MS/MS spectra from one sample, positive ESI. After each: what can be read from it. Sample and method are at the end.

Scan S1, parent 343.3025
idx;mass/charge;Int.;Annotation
1;83.0850;1312;C6H11+
2;195.9885;1123;
3;230.8493;961;
4;240.2328;10000;C15H30NO+
5;241.1475;866;
6;241.2427;2097;
7;242.8821;595;
8;251.1619;704;
9;308.3001;758;
10;332.2195;825;
What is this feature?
Composition C19H39N2O3+; not identified further. Class: Carboxylic acids and derivatives. RT = 4.7 min

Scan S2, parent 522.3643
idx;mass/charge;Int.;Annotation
1;184.0739;10000;C5H15NO4P+
2;185.0766;413;
Which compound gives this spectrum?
Composition C26H53NO7P+; not identified further. Class: Glycerophospholipids. RT = 6.1 min

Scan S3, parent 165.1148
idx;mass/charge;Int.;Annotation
1;124.0914;1670;
2;125.0835;1874;C5H9N4+ (C3H4 lost)
3;165.1148;10000;precursor
Identity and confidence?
Composition C8H13N4+; not identified further. RT = 9.2 min

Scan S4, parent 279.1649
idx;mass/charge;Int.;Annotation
1;149.0239;10000;C8H5O3+
2;150.0281;1417;
3;205.0864;1096;C12H13O3+ (C4H10O lost)
What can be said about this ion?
Ion C16H23O4+, likely [M+H]+ of C16H22O4; structure open. Class: Benzene and substituted derivatives. RT = 6.0 min

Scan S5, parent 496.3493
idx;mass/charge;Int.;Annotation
1;104.1085;3391;C5H14NO+
2;183.0638;573;
3;184.0750;10000;
4;185.0790;682;
5;221.0684;465;
6;300.9185;640;
7;309.0536;477;
8;351.1349;531;
9;382.0075;489;
10;478.3268;585;C24H49NO6P+ (H2O lost)
What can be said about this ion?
Composition C24H51NO7P+; not identified further. RT = 6.1 min

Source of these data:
Sample origin: Homo sapiens
Instrument: maXis
Study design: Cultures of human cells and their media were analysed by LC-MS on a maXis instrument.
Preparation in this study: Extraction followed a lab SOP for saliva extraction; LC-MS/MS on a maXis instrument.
Sample: material: cell culture; method: maXis
Project: Human cell cultures
